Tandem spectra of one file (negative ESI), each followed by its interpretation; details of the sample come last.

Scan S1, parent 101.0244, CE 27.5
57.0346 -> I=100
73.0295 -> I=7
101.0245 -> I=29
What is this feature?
C4H5O3-; most likely C4H6O3 as [M-H]-. No structure assigned.
Peaks: 101.0245 = C4H5O3- (precursor); 73.0295 = C3H5O2-; 57.0346 = C3H5O-
Structure candidates for C4H6O3 [M-H]-, most likely first: T-HCA, O=C(O)C=CCO 0.30; 2-methyloxirane-2-carboxylic acid, CC1(C(=O)O)CO1 0.06; something else 0.64

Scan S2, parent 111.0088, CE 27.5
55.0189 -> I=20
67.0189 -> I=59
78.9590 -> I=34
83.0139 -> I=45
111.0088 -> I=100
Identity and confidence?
C5H3O3-; most likely C5H4O3 as [M-H]-. No structure assigned.
Peaks: 111.0088 = C5H3O3- (precursor); 83.0139 = C4H3O2-; 67.0189 = C4H3O-; 55.0189 = C3H3O-
Structure candidates for C5H4O3 [M-H]-, most likely first: 3-hydroxy-2H-pyran-2-one, O=c1occcc1O 0.30; 5-hydroxyfuran-2-carbaldehyde, O=Cc1ccc(O)o1 0.11; 3-hydroxyfuran-2-carbaldehyde, O=Cc1occc1O 0.06; 5-hydroxypyran-2-one, O=c1ccc(O)co1 0.05; 5-hydroxycyclopent-3-ene-1,2-dione, O=C1C=CC(O)C1=O (in silico) 0.03; something else 0.45

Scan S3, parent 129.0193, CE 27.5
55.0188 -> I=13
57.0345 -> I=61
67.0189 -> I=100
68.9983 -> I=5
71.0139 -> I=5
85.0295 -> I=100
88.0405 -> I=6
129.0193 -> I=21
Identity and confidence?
C5H5O4-; most likely C5H6O4 as [M-H]-. No structure assigned.
Peaks: 129.0193 = C5H5O4- (precursor); 85.0295 = C4H5O2-; 71.0139 = C3H3O2-; 68.9983 = C3HO2-; 67.0189 = C4H3O-; 57.0345 = C3H5O-; 55.0188 = C3H3O-
Structure candidates for C5H6O4 [M-H]-, most likely first: 3-hydroxy-2,3-dihydrofuran-5-carboxylic acid, O=C(O)C1=CC(O)CO1 0.21; 4-(hydroxymethyl)-3,6-dioxabicyclo[3.1.0]hexan-2-one, O=C1OC(CO)C2OC12 0.10; 5-hydroxy-3,7-dioxabicyclo[4.1.0]heptan-2-one, O=C1OCC(O)C2OC12 0.05; something else 0.64

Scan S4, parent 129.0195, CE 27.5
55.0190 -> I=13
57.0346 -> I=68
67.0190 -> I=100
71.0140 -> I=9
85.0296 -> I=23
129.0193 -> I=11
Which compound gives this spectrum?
C5H5O4-; most likely C5H6O4 as [M-H]-. No structure assigned.
Peaks: 129.0193 = C5H5O4- (precursor); 85.0296 = C4H5O2-; 71.0140 = C3H3O2-; 67.0190 = C4H3O-; 57.0346 = C3H5O-; 55.0190 = C3H3O-

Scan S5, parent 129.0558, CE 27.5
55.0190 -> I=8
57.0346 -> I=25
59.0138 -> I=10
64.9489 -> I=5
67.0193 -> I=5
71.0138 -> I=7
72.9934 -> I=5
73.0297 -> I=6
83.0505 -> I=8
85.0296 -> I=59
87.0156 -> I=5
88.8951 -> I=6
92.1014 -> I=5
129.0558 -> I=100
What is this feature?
Ion formula C6H9O3-; adduct and structure open.
Peaks: 129.0558 = C6H9O3- (precursor); 85.0296 = C4H5O2-; 83.0505 = C5H7O-; 73.0297 = C3H5O2-; 72.9934 = C2HO3-; 71.0138 = C3H3O2-; 67.0193 = C4H3O-; 59.0138 = C2H3O2-; 57.0346 = C3H5O-; 55.0190 = C3H3O-

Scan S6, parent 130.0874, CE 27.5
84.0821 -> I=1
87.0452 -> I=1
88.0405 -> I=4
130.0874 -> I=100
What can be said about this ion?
Ion formula C6H12NO2-; adduct and structure open.
Peaks: 130.0874 = C6H12NO2- (precursor); 88.0405 = C3H6NO2-; 87.0452 = C4H7O2-; 84.0821 = C5H10N-

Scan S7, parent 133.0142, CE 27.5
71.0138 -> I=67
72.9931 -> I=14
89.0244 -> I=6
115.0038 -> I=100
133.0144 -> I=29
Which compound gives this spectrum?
Ion formula C4H5O5-; adduct and structure open. Class: Hydroxy acids and derivatives.
Peaks: 133.0144 = C4H5O5- (precursor); 115.0038 = C4H3O4-; 89.0244 = C3H5O3-; 72.9931 = C2HO3-; 71.0138 = C3H3O2-

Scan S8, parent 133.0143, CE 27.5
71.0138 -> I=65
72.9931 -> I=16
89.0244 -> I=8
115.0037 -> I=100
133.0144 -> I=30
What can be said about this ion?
Ion formula C4H5O5-; adduct and structure open. Class: Hydroxy acids and derivatives.
Peaks: 133.0144 = C4H5O5- (precursor); 115.0037 = C4H3O4-; 89.0244 = C3H5O3-; 72.9931 = C2HO3-; 71.0138 = C3H3O2-

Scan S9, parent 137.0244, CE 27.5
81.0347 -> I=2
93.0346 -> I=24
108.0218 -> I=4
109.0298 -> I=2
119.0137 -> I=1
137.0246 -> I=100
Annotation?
C7H5O3- fits the precursor and fragments; [M-H]- of C7H6O3. Structure not assigned.
Peaks: 137.0246 = C7H5O3- (precursor); 109.0298 = C6H5O2-; 108.0218 = C6H4O2-•; 93.0346 = C6H5O-; 81.0347 = C5H5O-

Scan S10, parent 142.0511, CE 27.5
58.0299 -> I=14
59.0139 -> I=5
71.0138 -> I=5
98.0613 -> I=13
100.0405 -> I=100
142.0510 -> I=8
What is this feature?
C6H8NO3-; most likely C6H9NO3 as [M-H]-. No structure assigned. Class: Carboxylic acids and derivatives.
Peaks: 142.0510 = C6H8NO3- (precursor); 100.0405 = C4H6NO2-; 98.0613 = C5H8NO-; 71.0138 = C3H3O2-; 59.0139 = C2H3O2-; 58.0299 = C2H4NO-
Structure candidates for C6H9NO3 [M-H]-, most likely first: 1-acetylazetidine-2-carboxylic acid, CC(=O)N1CCC1C(=O)O 0.18; 1-acetamidocyclopropane-1-carboxylic acid, CC(=O)NC1(C(=O)O)CC1 0.06; 2-acetamidobut-2-enoic acid, CC=C(NC(C)=O)C(=O)O 0.04; something else 0.72

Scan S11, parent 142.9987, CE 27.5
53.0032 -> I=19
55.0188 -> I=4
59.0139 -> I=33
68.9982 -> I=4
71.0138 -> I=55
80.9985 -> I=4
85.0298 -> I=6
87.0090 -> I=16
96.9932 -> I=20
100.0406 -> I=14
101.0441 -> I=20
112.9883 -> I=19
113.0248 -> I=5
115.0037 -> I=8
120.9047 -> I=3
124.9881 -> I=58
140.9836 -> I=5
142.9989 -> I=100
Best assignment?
Ion formula C5H3O5-; adduct and structure open.
Peaks: 142.9989 = C5H3O5- (precursor); 115.0037 = C4H3O4-; 112.9883 = C4HO4-; 96.9932 = C4HO3-; 87.0090 = C3H3O3-; 80.9985 = C4HO2-; 71.0138 = C3H3O2-; 68.9982 = C3HO2-; 59.0139 = C2H3O2-; 55.0188 = C3H3O-; 53.0032 = C3HO-

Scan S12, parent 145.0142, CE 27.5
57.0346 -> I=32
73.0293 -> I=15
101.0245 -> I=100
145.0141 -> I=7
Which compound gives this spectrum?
C5H5O5-; most likely C5H6O5 as [M-H]-. No structure assigned.
Peaks: 145.0141 = C5H5O5- (precursor); 101.0245 = C4H5O3-; 73.0293 = C3H5O2-; 57.0346 = C3H5O-
Structure candidates for C5H6O5 [M-H]-, most likely first: Alpha-ketoglutaric acid, O=C(O)CCC(=O)C(=O)O 0.38; 2-(carboxymethyl)oxirane-2-carboxylic acid, O=C(O)CC1(C(=O)O)CO1 0.06; 5-hydroxy-2,4-dioxopentanoic acid, O=C(CO)CC(=O)C(=O)O 0.04; oxetane-2,3-dicarboxylic acid, O=C(O)C1COC1C(=O)O 0.04; something else 0.48

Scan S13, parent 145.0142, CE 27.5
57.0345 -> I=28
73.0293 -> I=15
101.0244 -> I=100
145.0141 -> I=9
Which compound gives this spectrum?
C5H5O5-; most likely C5H6O5 as [M-H]-. No structure assigned.
Peaks: 145.0141 = C5H5O5- (precursor); 101.0244 = C4H5O3-; 73.0293 = C3H5O2-; 57.0345 = C3H5O-
Structure candidates for C5H6O5 [M-H]-, most likely first: Alpha-ketoglutaric acid, O=C(O)CCC(=O)C(=O)O 0.38; 2-(carboxymethyl)oxirane-2-carboxylic acid, O=C(O)CC1(C(=O)O)CO1 0.06; 5-hydroxy-2,4-dioxopentanoic acid, O=C(CO)CC(=O)C(=O)O 0.04; oxetane-2,3-dicarboxylic acid, O=C(O)C1COC1C(=O)O 0.04; something else 0.48

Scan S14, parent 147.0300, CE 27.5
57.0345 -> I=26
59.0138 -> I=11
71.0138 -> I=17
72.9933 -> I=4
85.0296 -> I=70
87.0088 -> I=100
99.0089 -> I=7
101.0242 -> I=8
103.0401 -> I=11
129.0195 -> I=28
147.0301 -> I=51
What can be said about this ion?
Level 2: Citramalic acid | C5H8O5 | [M-H]- | CC(O)(CC(=O)O)C(=O)O. (Fatty Acyls).
Peaks: 147.0301 = C5H7O5- (precursor); 129.0195 = C5H5O4-; 103.0401 = C4H7O3-; 101.0242 = C4H5O3-; 87.0088 = C3H3O3-; 85.0296 = C4H5O2-; 59.0138 = C2H3O2- acetate or sugar cross-ring ion; 57.0345 = C3H5O-

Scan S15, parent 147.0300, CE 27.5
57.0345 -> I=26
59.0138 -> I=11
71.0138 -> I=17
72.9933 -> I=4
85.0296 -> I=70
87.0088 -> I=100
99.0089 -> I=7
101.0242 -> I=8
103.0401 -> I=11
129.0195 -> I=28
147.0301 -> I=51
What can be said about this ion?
[M-H]- of Citramalic acid (C5H8O5); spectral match. CC(O)(CC(=O)O)C(=O)O. (Lipids and lipid-like molecules / Fatty Acyls).
Peaks: 147.0301 = C5H7O5- (precursor); 129.0195 = C5H5O4-; 103.0401 = C4H7O3-; 101.0242 = C4H5O3-; 87.0088 = C3H3O3-; 85.0296 = C4H5O2-; 59.0138 = C2H3O2- acetate or sugar cross-ring ion; 57.0345 = C3H5O-

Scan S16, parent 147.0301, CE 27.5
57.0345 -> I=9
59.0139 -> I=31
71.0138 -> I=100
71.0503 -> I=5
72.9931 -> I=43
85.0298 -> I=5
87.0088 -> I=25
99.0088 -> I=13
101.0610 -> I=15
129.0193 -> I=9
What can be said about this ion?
Ion formula C5H7O5-; adduct and structure open.
Peaks: 129.0193 = C5H5O4-; 99.0088 = C4H3O3-; 87.0088 = C3H3O3-; 85.0298 = C4H5O2-; 72.9931 = C2HO3-; 71.0138 = C3H3O2-; 59.0139 = C2H3O2-; 57.0345 = C3H5O-

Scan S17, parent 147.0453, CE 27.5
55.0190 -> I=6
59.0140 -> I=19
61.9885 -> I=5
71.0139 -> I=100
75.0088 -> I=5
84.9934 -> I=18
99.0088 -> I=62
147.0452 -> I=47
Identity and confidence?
Ion formula C9H7O2-; adduct and structure open.
Peaks: 147.0452 = C9H7O2- (precursor); 71.0139 = C3H3O2-; 59.0140 = C2H3O2-; 55.0190 = C3H3O-

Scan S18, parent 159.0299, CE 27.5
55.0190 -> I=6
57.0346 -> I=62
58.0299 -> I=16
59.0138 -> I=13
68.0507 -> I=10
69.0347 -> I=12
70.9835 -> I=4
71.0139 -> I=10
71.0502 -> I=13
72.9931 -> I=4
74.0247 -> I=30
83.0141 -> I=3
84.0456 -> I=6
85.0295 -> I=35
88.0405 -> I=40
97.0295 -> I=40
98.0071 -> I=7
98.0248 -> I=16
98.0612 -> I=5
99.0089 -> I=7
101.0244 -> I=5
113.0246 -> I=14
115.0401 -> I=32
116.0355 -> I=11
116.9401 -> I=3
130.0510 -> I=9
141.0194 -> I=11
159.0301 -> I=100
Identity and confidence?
Ion formula C6H7O5-; adduct and structure open.
Peaks: 159.0301 = C6H7O5- (precursor); 141.0194 = C6H5O4-; 115.0401 = C5H7O3-; 113.0246 = C5H5O3-; 101.0244 = C4H5O3-; 99.0089 = C4H3O3-; 97.0295 = C5H5O2-; 85.0295 = C4H5O2-; 83.0141 = C4H3O2-; 72.9931 = C2HO3-; 71.0502 = C4H7O-; 71.0139 = C3H3O2-; 69.0347 = C4H5O-; 59.0138 = C2H3O2-; 57.0346 = C3H5O-; 55.0190 = C3H3O-

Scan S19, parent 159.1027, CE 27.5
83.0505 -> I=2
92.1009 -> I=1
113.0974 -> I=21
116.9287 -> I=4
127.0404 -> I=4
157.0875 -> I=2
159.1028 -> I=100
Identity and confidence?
Ion formula C8H15O3-; adduct and structure open.
Peaks: 159.1028 = C8H15O3- (precursor); 113.0974 = C7H13O-; 83.0505 = C5H7O-

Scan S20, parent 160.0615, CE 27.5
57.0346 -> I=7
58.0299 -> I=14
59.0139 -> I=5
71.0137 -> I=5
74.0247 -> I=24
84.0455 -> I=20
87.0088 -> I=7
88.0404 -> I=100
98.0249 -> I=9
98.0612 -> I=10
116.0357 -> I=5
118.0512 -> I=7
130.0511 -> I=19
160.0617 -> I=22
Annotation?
C6H10NO4-; most likely C6H11NO4 as [M-H]-. No structure assigned. Class: Carboxylic acids and derivatives.
Peaks: 160.0617 = C6H10NO4- (precursor); 130.0511 = C5H8NO3-; 118.0512 = C4H8NO3-; 116.0357 = C4H6NO3-; 98.0612 = C5H8NO-; 98.0249 = C4H4NO2-; 88.0404 = C3H6NO2-; 87.0088 = C3H3O3-; 84.0455 = C4H6NO-; 74.0247 = C2H4NO2-; 71.0137 = C3H3O2-; 59.0139 = C2H3O2-; 58.0299 = C2H4NO-; 57.0346 = C3H5O-

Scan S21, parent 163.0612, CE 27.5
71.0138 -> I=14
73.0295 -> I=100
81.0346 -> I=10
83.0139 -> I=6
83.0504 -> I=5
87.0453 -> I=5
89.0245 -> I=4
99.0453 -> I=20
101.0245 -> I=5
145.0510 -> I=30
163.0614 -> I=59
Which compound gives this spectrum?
Ion formula C6H11O5-; adduct and structure open.
Peaks: 163.0614 = C6H11O5- (precursor); 145.0510 = C6H9O4-; 101.0245 = C4H5O3-; 99.0453 = C5H7O2-; 89.0245 = C3H5O3-; 87.0453 = C4H7O2-; 83.0504 = C5H7O-; 83.0139 = C4H3O2-; 81.0346 = C5H5O-; 73.0295 = C3H5O2-; 71.0138 = C3H3O2-

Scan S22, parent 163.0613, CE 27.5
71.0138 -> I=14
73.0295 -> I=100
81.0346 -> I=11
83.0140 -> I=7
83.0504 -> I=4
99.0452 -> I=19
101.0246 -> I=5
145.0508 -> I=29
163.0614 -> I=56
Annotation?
Ion formula C6H11O5-; adduct and structure open.
Peaks: 163.0614 = C6H11O5- (precursor); 145.0508 = C6H9O4-; 101.0246 = C4H5O3-; 99.0452 = C5H7O2-; 83.0504 = C5H7O-; 83.0140 = C4H3O2-; 81.0346 = C5H5O-; 73.0295 = C3H5O2-; 71.0138 = C3H3O2-

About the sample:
Study organism: Crataegus pinnatifida
Instrument: Q Exactive
Title: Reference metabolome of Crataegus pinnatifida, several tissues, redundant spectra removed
